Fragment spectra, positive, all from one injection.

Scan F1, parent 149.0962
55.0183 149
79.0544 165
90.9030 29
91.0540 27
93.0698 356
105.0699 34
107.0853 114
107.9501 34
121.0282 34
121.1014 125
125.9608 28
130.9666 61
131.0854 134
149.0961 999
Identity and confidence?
Ion formula C10H13O+; adduct and structure open. RT = 2.9 min.
Fragment ions: 55.0183 C3H3O+ loss of C7H10 | 79.0544 C6H7+ loss of C4H6O | 91.0540 C7H7+ loss of C3H6O | 93.0698 C7H9+ loss of C3H4O | 105.0699 C8H9+ loss of C2H4O | 107.0853 C8H11+ loss of C2H2O | 121.1014 C9H13+ loss of CO | 131.0854 C10H11+ loss of H2O | 149.0961 C10H13O+ (precursor)

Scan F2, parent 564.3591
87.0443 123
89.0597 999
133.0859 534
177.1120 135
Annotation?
[M+NH4]+ of C24H50O13. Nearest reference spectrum dodecaethylene glycol, OCCOCCOCCOCCOCCOCCOCCOCCOCCOCCOCCOCCO; the fit is partial, so an isomer is as likely. RT = 3.0 min.
Fragment ions: 87.0443 C4H7O2+ | 89.0597 C4H9O2+ | 133.0859 C6H13O3+ | 177.1120 C8H17O4+

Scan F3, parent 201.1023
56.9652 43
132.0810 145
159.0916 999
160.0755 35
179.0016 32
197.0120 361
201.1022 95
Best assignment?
Ion formula C12H13N2O+; adduct and structure open. RT = 3.0 min.
Fragment ions: 132.0810 C9H10N+ loss of C3H3NO | 159.0916 C10H11N2+ loss of C2H2O | 201.1022 C12H13N2O+ (precursor)
Candidates for C12H12N2O [M+H]+, with the chance of each: 1-(2,4-dihydro-1H-pyrrolo[2,3-b]indol-3-yl)ethanone, CC(=O)N1CCc2c1[nH]c1ccccc21 (0.14) | N-(5-aminonaphthalen-1-yl)acetamide, CC(=O)Nc1cccc2c(N)cccc12 (0.08) | other (0.78)

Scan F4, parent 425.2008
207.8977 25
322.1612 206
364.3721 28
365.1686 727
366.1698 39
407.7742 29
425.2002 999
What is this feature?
Not annotated. RT = 3.0 min

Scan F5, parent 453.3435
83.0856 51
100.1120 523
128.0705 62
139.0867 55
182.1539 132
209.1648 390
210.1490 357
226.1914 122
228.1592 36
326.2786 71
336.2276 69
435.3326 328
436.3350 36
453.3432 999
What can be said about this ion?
Ion formula C24H45N4O4+; adduct and structure open. RT = 3.0 min.
Fragment ions: 83.0856 C6H11+ | 100.1120 C6H14N+ | 128.0705 C6H10NO2+ | 139.0867 C7H11N2O+ | 182.1539 C11H20NO+ | 209.1648 C12H21N2O+ | 210.1490 C12H20NO2+ | 226.1914 C12H24N3O+ | 228.1592 C12H22NO3+ | 336.2276 C18H30N3O3+ | 435.3326 C24H43N4O3+ loss of H2O | 453.3432 C24H45N4O4+ (precursor)

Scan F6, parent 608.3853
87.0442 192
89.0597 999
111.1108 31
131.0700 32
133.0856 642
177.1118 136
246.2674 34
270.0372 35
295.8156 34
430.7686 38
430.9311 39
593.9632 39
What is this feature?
[M+NH4]+ of C26H54O14: HO-PEG13-OH, OCCOCCOCCOCCOCCOCCOCCOCCOCCOCCOCCOCCOCCO. RT = 3.0 min.
Fragment ions: 87.0442 C4H7O2+ | 89.0597 C4H9O2+ from *CCOCCO | 133.0856 C6H13O3+ from *CCOCCOCCO | 177.1118 C8H17O4+ from *CCOCCOCCOCCO
Candidates for C26H54O14 [M+NH4]+, with the chance of each: HO-PEG13-OH, OCCOCCOCCOCCOCCOCCOCCOCCOCCOCCOCCOCCOCCO (0.96) | other (0.04)

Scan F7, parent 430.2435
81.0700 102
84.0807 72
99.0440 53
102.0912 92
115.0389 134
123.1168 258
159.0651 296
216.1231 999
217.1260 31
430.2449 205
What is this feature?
Ion formula C21H36NO8+; adduct and structure open. Class: Carboxylic acids and derivatives. RT = 3.1 min.
Fragment ions: 81.0700 C6H9+ | 84.0807 C5H10N+ | 99.0440 C5H7O2+ | 102.0912 C5H12NO+ | 115.0389 C5H7O3+ | 123.1168 C9H15+ | 159.0651 C7H11O4+ | 216.1231 C10H18NO4+ | 430.2449 C21H36NO8+ (precursor)

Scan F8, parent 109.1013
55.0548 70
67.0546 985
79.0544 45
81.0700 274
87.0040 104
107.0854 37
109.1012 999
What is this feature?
Ion formula C8H13+; adduct and structure open. RT = 3.2 min.
Fragment ions: 55.0548 C4H7+ loss of C4H6 | 67.0546 C5H7+ loss of C3H6 | 79.0544 C6H7+ loss of C2H6 | 81.0700 C6H9+ loss of C2H4 | 109.1012 C8H13+ (precursor)

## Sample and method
Sample origin: Mus musculus
Acquired on: Q Exactive
Strain: C57BL/6N
Latitude and longitude as deposited: 40.10 N, 107.25 W
Material: blood plasma
Setting: normal light:dark cycle
Time: day 64
Method: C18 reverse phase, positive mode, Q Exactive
Social defeat: no (home cage control)
Treatment: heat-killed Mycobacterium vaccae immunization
Dataset: ONR Primary - plasma
MassIVE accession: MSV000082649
